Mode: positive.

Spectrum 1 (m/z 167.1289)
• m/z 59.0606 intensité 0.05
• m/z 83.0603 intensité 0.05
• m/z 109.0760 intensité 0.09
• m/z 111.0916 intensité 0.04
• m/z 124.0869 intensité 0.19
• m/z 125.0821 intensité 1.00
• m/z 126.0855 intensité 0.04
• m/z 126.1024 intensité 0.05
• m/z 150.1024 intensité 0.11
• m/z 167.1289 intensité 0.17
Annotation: The ion is C8H15N4+. tR 631 s.
Annotated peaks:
  59.0606: C2H7N2+
  83.0603: C4H7N2+
  109.0760: C6H9N2+
  124.0869: C6H10N3+
  125.0821: C5H9N4+
  126.1024: C6H12N3+
  150.1024: C8H12N3+
  167.1289: C8H15N4+ (precursor)

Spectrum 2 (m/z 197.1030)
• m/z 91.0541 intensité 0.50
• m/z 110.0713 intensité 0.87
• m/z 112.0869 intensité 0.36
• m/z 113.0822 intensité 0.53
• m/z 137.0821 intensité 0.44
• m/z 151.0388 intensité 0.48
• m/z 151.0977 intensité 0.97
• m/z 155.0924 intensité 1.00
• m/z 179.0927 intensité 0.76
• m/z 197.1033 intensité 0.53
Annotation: The ion is C8H13N4O2+. tR 632 s.
Annotated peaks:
  110.0713: C5H8N3+
  112.0869: C5H10N3+
  113.0822: C4H9N4+
  137.0821: C6H9N4+
  151.0977: C7H11N4+
  155.0924: C6H11N4O+
  179.0927: C8H11N4O+
  197.1033: C8H13N4O2+ (precursor)

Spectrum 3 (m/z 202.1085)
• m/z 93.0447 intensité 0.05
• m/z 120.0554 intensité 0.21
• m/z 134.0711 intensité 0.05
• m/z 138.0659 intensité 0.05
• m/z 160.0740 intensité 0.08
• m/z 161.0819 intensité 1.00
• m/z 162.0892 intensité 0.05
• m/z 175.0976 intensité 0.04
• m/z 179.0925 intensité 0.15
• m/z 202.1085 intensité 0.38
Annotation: The ion is C10H12N5+. tR 635 s.
Annotated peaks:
  93.0447: C5H5N2+
  120.0554: C6H6N3+
  134.0711: C7H8N3+
  161.0819: C8H9N4+
  202.1085: C10H12N5+ (precursor)

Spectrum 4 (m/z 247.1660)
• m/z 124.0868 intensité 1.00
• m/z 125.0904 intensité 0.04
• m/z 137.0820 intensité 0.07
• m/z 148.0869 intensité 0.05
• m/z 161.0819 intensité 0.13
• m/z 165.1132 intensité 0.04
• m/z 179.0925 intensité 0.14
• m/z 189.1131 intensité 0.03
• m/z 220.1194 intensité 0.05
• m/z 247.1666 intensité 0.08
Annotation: The ion is C12H19N6+. tR 635 s.
Annotated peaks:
  124.0868: C6H10N3+
  137.0820: C6H9N4+
  148.0869: C8H10N3+
  161.0819: C8H9N4+
  247.1666: C12H19N6+ (precursor)

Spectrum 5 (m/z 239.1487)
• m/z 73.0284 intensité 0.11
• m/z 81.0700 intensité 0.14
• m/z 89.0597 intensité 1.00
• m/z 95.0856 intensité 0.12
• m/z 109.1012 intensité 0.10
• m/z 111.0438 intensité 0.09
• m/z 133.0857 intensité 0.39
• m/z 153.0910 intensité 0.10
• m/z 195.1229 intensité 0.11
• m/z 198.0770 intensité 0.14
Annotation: C10H22O6, seen as [M+H]+; assigned to pentaethylene glycol, OCCOCCOCCOCCOCCO. tR 636 s.
Ranked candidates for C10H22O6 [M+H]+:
  pentaethylene glycol, OCCOCCOCCOCCOCCO: 0.93
  none of these: 0.07
Annotated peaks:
  73.0284: C3H5O2+
  81.0700: C6H9+
  89.0597: C4H9O2+ (piece *CCOCCO)
  95.0856: C7H11+
  109.1012: C8H13+
  111.0438: C6H7O2+
  133.0857: C6H13O3+ (piece *CCOCCOCCO)
  153.0910: C9H13O2+
  195.1229: C8H19O5+

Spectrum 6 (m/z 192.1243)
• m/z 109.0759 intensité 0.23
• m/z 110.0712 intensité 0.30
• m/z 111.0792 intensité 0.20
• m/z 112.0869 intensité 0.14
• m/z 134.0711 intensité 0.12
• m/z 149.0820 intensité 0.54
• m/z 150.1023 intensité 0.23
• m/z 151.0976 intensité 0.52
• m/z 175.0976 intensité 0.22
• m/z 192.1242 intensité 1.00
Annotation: The ion is C9H14N5+. tR 640 s.
Annotated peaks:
  109.0759: C6H9N2+
  110.0712: C5H8N3+
  112.0869: C5H10N3+
  134.0711: C7H8N3+
  149.0820: C7H9N4+
  150.1023: C8H12N3+
  151.0976: C7H11N4+
  175.0976: C9H11N4+
  192.1242: C9H14N5+ (precursor)

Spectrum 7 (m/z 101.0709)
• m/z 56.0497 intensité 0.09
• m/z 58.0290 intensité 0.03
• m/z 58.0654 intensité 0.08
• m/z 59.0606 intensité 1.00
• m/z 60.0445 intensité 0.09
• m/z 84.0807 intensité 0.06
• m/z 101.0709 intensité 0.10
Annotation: Ion C4H9N2O+, likely [M+H]+ of C4H8N2O; structure open. tR 640 s.
Annotated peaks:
  56.0497: C3H6N+
  58.0654: C3H8N+
  59.0606: C2H7N2+
  60.0445: C2H6NO+
  101.0709: C4H9N2O+ (precursor)

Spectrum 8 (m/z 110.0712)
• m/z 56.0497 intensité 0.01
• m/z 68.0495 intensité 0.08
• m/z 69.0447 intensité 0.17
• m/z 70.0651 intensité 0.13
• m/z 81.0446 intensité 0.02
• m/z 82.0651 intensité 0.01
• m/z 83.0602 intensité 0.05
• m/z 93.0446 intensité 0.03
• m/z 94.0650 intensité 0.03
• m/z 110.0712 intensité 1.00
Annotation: The ion is C5H8N3+. Possibly formed in the source. tR 641 s.
Annotated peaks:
  56.0497: C3H6N+
  68.0495: C4H6N+
  69.0447: C3H5N2+
  70.0651: C4H8N+
  81.0446: C4H5N2+
  83.0602: C4H7N2+
  93.0446: C5H5N2+
  110.0712: C5H8N3+ (precursor)

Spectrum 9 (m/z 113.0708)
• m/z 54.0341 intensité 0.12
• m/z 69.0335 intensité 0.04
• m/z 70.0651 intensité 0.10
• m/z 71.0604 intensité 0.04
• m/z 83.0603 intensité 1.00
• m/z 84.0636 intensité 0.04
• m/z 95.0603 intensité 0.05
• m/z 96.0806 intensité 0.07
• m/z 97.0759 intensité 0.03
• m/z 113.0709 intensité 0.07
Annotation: The ion is C5H9N2O+. tR 643 s.
Annotated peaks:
  54.0341: C3H4N+
  70.0651: C4H8N+
  83.0603: C4H7N2+
  95.0603: C5H7N2+
  113.0709: C5H9N2O+ (precursor)

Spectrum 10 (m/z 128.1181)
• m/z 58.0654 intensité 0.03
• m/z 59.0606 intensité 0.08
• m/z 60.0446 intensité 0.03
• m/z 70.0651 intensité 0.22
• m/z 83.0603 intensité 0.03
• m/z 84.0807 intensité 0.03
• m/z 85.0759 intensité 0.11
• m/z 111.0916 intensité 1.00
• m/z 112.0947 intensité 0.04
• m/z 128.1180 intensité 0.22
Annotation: The ion is C6H14N3+. tR 644 s.
Ranked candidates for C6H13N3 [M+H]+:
  2-(2-methyl-4,5-dihydroimidazol-1-yl)ethanamine, CC1=NCCN1CCN: 0.10
  none of these: 0.90
Annotated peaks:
  59.0606: C2H7N2+
  70.0651: C4H8N+
  85.0759: C4H9N2+
  111.0916: C6H11N2+
  128.1180: C6H14N3+ (precursor)

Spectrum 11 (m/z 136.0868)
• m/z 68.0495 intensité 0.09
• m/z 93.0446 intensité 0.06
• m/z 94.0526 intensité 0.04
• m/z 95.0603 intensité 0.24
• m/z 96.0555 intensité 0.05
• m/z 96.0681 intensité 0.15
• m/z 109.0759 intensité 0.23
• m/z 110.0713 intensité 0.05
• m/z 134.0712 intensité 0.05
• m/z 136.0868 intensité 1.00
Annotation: The ion is C7H10N3+. tR 645 s.
Annotated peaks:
  68.0495: C4H6N+
  93.0446: C5H5N2+
  94.0526: C5H6N2+•
  95.0603: C5H7N2+
  96.0555: C4H6N3+
  109.0759: C6H9N2+
  110.0713: C5H8N3+
  136.0868: C7H10N3+ (precursor)

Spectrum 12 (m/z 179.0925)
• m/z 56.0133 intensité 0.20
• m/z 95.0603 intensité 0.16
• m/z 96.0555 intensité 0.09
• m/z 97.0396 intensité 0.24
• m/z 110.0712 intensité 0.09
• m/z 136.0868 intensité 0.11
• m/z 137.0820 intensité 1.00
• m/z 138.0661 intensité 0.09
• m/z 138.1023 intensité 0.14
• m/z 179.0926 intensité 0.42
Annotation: The ion is C8H11N4O+. tR 646 s.
Annotated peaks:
  56.0133: C2H2NO+
  95.0603: C5H7N2+
  96.0555: C4H6N3+
  97.0396: C4H5N2O+
  110.0712: C5H8N3+
  136.0868: C7H10N3+
  137.0820: C6H9N4+
  138.0661: C6H8N3O+
  179.0926: C8H11N4O+ (precursor)

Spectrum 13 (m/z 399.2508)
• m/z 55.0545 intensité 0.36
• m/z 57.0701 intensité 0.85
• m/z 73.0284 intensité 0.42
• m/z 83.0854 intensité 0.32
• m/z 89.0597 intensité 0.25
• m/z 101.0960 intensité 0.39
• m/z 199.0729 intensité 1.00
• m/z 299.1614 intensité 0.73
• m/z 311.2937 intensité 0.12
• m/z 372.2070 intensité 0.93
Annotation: C18H39O7P, seen as [M+H]+; assigned to Tri(butoxyethyl)phosphate, CCCCOCCOP(=O)(OCCOCCCC)OCCOCCCC. Likely class: Organic phosphoric acids and derivatives. tR 647 s.
Ranked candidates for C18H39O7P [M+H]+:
  Tri(butoxyethyl)phosphate, CCCCOCCOP(=O)(OCCOCCCC)OCCOCCCC: 0.94
  none of these: 0.06
Annotated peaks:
  55.0545: C4H7+
  57.0701: C4H9+ (piece *CCCC)
  73.0284: C3H5O2+
  83.0854: C6H11+
  89.0597: C4H9O2+
  101.0960: C6H13O+ (piece *CCOCCCC)
  199.0729: C6H16O5P+
  299.1614: C12H28O6P+ (piece *OP(=O)(OCCOCCCC)OCCOCCCC)

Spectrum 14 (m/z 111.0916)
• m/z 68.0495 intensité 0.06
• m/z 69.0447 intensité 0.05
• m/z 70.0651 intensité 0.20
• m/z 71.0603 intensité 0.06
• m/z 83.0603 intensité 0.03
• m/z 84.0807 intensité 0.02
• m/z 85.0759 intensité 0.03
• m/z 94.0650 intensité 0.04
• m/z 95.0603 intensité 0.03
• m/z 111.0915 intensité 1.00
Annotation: The ion is C6H11N2+. tR 648 s.
Annotated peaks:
  68.0495: C4H6N+
  69.0447: C3H5N2+
  70.0651: C4H8N+
  71.0603: C3H7N2+
  83.0603: C4H7N2+
  84.0807: C5H10N+
  85.0759: C4H9N2+
  94.0650: C6H8N+
  95.0603: C5H7N2+
  111.0915: C6H11N2+ (precursor)

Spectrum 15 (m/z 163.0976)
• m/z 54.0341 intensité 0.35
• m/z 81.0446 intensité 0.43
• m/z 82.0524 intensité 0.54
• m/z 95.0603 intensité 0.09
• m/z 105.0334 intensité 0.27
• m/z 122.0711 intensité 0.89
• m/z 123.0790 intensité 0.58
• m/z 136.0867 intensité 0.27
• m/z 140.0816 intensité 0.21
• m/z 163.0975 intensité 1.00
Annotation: The ion is C8H11N4+. tR 649 s.
Annotated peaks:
  54.0341: C3H4N+
  81.0446: C4H5N2+
  95.0603: C5H7N2+
  122.0711: C6H8N3+
  123.0790: C6H9N3+•
  136.0867: C7H10N3+
  163.0975: C8H11N4+ (precursor)

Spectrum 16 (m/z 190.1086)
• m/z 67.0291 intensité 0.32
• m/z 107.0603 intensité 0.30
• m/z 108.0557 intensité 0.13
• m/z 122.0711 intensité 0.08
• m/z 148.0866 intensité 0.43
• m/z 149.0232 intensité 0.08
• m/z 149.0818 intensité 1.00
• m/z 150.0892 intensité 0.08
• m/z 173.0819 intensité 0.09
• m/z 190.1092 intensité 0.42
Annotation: The ion is C9H12N5+. tR 651 s.
Annotated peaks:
  67.0291: C3H3N2+
  107.0603: C6H7N2+
  108.0557: C5H6N3+
  122.0711: C6H8N3+
  148.0866: C8H10N3+
  149.0818: C7H9N4+
  173.0819: C9H9N4+
  190.1092: C9H12N5+ (precursor)

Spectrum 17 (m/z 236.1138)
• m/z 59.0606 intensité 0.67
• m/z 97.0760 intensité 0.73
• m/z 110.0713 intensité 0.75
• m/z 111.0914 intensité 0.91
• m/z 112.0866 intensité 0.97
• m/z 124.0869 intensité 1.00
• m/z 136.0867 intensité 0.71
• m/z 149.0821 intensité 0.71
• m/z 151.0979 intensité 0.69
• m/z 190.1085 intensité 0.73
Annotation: The ion is best explained as C10H14N5O2+. tR 651 s.
Annotated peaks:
  59.0606: C2H7N2+
  97.0760: C5H9N2+
  110.0713: C5H8N3+
  111.0914: C6H11N2+
  112.0866: C5H10N3+
  124.0869: C6H10N3+
  136.0867: C7H10N3+
  149.0821: C7H9N4+
  151.0979: C7H11N4+
  190.1085: C9H12N5+

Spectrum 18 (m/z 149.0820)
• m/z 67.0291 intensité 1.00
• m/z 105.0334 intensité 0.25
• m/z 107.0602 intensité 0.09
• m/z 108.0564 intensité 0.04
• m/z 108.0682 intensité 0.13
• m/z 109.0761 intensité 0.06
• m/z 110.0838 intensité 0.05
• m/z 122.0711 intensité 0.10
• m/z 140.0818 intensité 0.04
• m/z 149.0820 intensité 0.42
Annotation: The ion is C7H9N4+. tR 652 s.
Annotated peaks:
  67.0291: C3H3N2+
  107.0602: C6H7N2+
  108.0682: C6H8N2+•
  109.0761: C6H9N2+
  122.0711: C6H8N3+
  149.0820: C7H9N4+ (precursor)

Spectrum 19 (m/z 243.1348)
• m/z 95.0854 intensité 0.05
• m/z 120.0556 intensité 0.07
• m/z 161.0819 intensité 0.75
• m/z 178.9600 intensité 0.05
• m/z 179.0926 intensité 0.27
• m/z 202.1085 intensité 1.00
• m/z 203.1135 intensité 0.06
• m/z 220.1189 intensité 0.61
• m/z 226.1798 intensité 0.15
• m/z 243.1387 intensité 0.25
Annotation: The ion is C12H15N6+. Another ion of the same compound would help confirm this. tR 653 s.
Annotated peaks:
  95.0854: C7H11+
  120.0556: C6H6N3+
  161.0819: C8H9N4+
  202.1085: C10H12N5+

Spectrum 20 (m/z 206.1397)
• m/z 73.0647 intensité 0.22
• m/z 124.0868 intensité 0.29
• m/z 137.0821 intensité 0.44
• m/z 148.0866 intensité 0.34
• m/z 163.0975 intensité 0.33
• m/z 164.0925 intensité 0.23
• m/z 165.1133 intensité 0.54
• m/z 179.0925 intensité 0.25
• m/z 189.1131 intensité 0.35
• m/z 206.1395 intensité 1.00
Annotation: Best ion formula, uncertain: C10H16N5+. tR 656 s.
Annotated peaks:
  124.0868: C6H10N3+
  137.0821: C6H9N4+
  148.0866: C8H10N3+
  163.0975: C8H11N4+
  164.0925: C7H10N5+
  165.1133: C8H13N4+
  189.1131: C10H13N4+
  206.1395: C10H16N5+ (precursor)

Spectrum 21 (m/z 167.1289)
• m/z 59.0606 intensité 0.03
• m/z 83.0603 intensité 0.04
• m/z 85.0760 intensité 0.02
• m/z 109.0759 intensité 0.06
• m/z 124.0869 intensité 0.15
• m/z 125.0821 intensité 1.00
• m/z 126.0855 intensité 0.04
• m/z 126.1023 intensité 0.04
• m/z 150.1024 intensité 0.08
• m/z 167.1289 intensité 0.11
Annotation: The ion is C8H15N4+. tR 657 s.
Annotated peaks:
  109.0759: C6H9N2+
  124.0869: C6H10N3+
  125.0821: C5H9N4+
  150.1024: C8H12N3+
  167.1289: C8H15N4+ (precursor)

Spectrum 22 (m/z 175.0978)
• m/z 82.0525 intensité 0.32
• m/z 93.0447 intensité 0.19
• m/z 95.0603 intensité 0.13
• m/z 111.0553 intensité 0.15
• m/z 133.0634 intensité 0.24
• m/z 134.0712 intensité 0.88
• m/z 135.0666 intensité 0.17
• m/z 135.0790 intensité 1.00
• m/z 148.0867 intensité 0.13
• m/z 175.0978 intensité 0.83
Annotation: The ion is C9H11N4+. tR 660 s.
Annotated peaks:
  93.0447: C5H5N2+
  95.0603: C5H7N2+
  133.0634: C7H7N3+•
  134.0712: C7H8N3+
  135.0666: C6H7N4+
  135.0790: C7H9N3+•
  148.0867: C8H10N3+
  175.0978: C9H11N4+ (precursor)

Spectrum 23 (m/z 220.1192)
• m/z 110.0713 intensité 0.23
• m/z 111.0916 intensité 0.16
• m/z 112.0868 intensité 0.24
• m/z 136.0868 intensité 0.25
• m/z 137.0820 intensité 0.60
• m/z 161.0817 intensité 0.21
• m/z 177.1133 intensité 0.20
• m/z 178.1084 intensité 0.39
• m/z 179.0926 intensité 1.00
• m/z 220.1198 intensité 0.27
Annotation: Best ion formula, uncertain: C10H14N5O+. tR 667 s.
Annotated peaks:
  110.0713: C5H8N3+
  111.0916: C6H11N2+
  112.0868: C5H10N3+
  136.0868: C7H10N3+
  137.0820: C6H9N4+
  161.0817: C8H9N4+
  178.1084: C8H12N5+
  179.0926: C8H11N4O+
  220.1198: C10H14N5O+ (precursor)

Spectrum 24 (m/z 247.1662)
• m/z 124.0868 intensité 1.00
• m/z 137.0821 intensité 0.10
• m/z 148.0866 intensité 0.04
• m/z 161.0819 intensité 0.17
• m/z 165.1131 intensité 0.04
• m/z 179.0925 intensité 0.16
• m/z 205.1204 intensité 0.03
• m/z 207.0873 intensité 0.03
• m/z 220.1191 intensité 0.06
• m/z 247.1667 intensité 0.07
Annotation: The ion is C12H19N6+. tR 679 s.
Annotated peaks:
  124.0868: C6H10N3+
  137.0821: C6H9N4+
  161.0819: C8H9N4+
  247.1667: C12H19N6+ (precursor)

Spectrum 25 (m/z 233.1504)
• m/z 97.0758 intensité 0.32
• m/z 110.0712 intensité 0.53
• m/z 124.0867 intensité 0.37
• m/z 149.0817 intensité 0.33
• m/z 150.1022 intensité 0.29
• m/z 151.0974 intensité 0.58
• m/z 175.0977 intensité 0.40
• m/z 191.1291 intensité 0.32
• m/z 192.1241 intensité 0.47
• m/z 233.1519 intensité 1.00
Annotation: The ion is C11H17N6+. Another ion of the same compound would help confirm this. tR 681 s.
Annotated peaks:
  97.0758: C5H9N2+
  110.0712: C5H8N3+
  124.0867: C6H10N3+
  149.0817: C7H9N4+
  150.1022: C8H12N3+
  151.0974: C7H11N4+
  175.0977: C9H11N4+
  191.1291: C10H15N4+
  192.1241: C9H14N5+
  233.1519: C11H17N6+ (precursor)

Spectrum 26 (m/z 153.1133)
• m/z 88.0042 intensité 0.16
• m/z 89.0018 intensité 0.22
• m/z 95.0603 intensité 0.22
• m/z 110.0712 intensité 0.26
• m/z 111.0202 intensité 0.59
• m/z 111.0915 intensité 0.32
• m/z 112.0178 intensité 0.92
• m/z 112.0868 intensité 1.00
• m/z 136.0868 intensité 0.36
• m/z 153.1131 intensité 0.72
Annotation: The ion is C7H13N4+. tR 684 s.
Annotated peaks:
  95.0603: C5H7N2+
  110.0712: C5H8N3+
  111.0915: C6H11N2+
  112.0868: C5H10N3+
  136.0868: C7H10N3+
  153.1131: C7H13N4+ (precursor)

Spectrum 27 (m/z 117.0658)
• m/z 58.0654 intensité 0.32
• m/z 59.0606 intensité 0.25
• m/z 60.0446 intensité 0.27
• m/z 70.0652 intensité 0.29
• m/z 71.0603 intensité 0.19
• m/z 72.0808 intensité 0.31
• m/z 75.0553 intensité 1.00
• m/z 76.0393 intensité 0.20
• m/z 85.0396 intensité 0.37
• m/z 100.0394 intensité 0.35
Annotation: Ion C4H9N2O2+, likely [M+H]+ of C4H8N2O2; structure open. tR 692 s.
Annotated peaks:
  58.0654: C3H8N+
  59.0606: C2H7N2+
  60.0446: C2H6NO+
  71.0603: C3H7N2+
  75.0553: C2H7N2O+
  76.0393: C2H6NO2+
  85.0396: C3H5N2O+
  100.0394: C4H6NO2+

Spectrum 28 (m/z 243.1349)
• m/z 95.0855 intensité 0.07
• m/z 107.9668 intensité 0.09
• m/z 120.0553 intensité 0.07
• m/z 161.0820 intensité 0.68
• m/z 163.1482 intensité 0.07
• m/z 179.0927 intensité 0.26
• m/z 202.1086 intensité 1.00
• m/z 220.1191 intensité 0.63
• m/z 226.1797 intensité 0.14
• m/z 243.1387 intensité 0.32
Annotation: The ion is C12H15N6+. Another ion of the same compound would help confirm this. tR 700 s.
Annotated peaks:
  95.0855: C7H11+
  120.0553: C6H6N3+
  161.0820: C8H9N4+
  202.1086: C10H12N5+

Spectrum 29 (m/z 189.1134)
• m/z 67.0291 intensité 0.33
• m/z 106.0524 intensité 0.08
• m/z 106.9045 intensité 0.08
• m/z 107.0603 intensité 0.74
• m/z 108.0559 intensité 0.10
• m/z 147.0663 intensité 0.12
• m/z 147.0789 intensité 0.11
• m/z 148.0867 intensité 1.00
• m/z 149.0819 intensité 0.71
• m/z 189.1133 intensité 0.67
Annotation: The ion is C10H13N4+. tR 700 s.
Annotated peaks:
  67.0291: C3H3N2+
  107.0603: C6H7N2+
  108.0559: C5H6N3+
  147.0663: C7H7N4+
  147.0789: C8H9N3+•
  148.0867: C8H10N3+
  149.0819: C7H9N4+
  189.1133: C10H13N4+ (precursor)

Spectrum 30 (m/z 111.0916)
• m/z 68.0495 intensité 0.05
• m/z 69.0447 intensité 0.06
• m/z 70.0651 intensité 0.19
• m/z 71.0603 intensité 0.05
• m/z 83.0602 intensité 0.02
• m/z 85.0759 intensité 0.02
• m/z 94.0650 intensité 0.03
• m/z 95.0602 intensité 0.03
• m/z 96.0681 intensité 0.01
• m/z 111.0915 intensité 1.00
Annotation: The ion is C6H11N2+. tR 709 s.
Annotated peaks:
  68.0495: C4H6N+
  69.0447: C3H5N2+
  70.0651: C4H8N+
  71.0603: C3H7N2+
  83.0602: C4H7N2+
  85.0759: C4H9N2+
  94.0650: C6H8N+
  95.0602: C5H7N2+
  111.0915: C6H11N2+ (precursor)

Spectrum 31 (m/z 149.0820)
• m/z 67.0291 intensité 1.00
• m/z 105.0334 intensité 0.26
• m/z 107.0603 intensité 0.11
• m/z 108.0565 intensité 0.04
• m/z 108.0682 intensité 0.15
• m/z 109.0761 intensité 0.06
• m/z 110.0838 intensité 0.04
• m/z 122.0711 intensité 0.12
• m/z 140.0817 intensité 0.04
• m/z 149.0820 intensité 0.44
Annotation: The ion is C7H9N4+. tR 716 s.
Annotated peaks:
  67.0291: C3H3N2+
  107.0603: C6H7N2+
  108.0682: C6H8N2+•
  109.0761: C6H9N2+
  122.0711: C6H8N3+
  149.0820: C7H9N4+ (precursor)

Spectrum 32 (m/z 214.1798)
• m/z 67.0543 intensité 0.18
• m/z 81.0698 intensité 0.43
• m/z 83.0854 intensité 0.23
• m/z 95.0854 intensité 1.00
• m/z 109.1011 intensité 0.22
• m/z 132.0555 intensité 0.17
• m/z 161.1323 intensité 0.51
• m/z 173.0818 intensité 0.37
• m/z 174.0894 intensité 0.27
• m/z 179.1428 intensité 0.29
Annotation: The ion is C12H24NO2+. tR 719 s.
Annotated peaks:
  67.0543: C5H7+
  81.0698: C6H9+
  83.0854: C6H11+
  95.0854: C7H11+
  109.1011: C8H13+
  161.1323: C12H17+
  179.1428: C12H19O+

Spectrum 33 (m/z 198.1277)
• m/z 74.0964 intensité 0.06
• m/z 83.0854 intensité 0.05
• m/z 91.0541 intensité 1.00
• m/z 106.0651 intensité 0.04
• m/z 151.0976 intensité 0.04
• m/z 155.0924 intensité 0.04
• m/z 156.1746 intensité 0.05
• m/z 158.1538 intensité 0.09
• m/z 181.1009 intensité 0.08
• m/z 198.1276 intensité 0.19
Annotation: The ion is C14H16N+. tR 719 s.
Annotated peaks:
  83.0854: C6H11+
  91.0541: C7H7+
  181.1009: C14H13+
  198.1276: C14H16N+ (precursor)

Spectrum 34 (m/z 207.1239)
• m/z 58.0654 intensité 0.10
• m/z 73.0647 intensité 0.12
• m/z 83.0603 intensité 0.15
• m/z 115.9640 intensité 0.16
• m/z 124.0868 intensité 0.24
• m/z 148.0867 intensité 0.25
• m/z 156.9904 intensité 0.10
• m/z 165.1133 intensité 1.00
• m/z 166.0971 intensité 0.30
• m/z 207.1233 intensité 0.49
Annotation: The ion is C10H15N4O+. tR 721 s.
Annotated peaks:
  58.0654: C3H8N+
  73.0647: C4H9O+
  83.0603: C4H7N2+
  124.0868: C6H10N3+
  148.0867: C8H10N3+
  165.1133: C8H13N4+
  166.0971: C8H12N3O+
  207.1233: C10H15N4O+ (precursor)

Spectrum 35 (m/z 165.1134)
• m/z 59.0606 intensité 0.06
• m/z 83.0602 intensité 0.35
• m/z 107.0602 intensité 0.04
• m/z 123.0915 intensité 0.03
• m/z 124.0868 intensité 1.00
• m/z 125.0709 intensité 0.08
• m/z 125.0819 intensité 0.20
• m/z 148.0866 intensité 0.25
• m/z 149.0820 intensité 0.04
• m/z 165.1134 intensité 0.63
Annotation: The ion is C8H13N4+. tR 723 s.
Annotated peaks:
  59.0606: C2H7N2+
  83.0602: C4H7N2+
  124.0868: C6H10N3+
  125.0819: C5H9N4+
  148.0866: C8H10N3+
  149.0820: C7H9N4+
  165.1134: C8H13N4+ (precursor)

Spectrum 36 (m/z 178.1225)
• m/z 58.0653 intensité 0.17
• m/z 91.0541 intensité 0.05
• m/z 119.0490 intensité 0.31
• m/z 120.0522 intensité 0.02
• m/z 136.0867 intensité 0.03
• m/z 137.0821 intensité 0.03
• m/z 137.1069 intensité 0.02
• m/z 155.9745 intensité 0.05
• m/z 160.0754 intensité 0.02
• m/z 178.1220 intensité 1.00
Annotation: The ion is C11H16NO+. tR 724 s.
Ranked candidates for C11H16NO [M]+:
  trimethyl(phenacyl)azanium, C[N+](C)(C)CC(=O)c1ccccc1: 0.40
  (2-formylphenyl)methyl-trimethylazanium, C[N+](C)(C)Cc1ccccc1C=O: 0.14
  (3-formylphenyl)methyl-trimethylazanium, C[N+](C)(C)Cc1cccc(C=O)c1: 0.10
  (4-formylphenyl)methyl-trimethylazanium, C[N+](C)(C)Cc1ccc(C=O)cc1: 0.03
  none of these: 0.33
Annotated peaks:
  58.0653: C3H8N+
  91.0541: C7H7+
  119.0490: C8H7O+
  178.1220: C11H16NO+ (precursor)

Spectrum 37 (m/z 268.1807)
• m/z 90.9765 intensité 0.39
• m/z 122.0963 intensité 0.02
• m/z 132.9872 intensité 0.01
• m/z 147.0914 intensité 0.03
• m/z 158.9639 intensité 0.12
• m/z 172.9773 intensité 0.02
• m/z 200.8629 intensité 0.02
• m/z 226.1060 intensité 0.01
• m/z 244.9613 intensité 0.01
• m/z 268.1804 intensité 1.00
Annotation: Not annotated. tR 725 s.

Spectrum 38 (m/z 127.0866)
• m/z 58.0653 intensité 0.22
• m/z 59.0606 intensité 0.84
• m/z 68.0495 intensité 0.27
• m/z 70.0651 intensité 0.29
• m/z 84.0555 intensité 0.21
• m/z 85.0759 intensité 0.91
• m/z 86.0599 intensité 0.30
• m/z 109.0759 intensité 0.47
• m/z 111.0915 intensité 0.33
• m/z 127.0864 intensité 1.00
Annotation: The ion is C6H11N2O+. tR 726 s.
Annotated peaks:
  58.0653: C3H8N+
  59.0606: C2H7N2+
  68.0495: C4H6N+
  70.0651: C4H8N+
  85.0759: C4H9N2+
  86.0599: C4H8NO+
  109.0759: C6H9N2+
  127.0864: C6H11N2O+ (precursor)

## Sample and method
Source given for the study: built environment
Instrument: Q Exactive
Run details: surface location: counter top; material: wood surface swab; method: C18 positive ESI Q Exactive Plus; extract: 50% ethanol; setting: office building
Data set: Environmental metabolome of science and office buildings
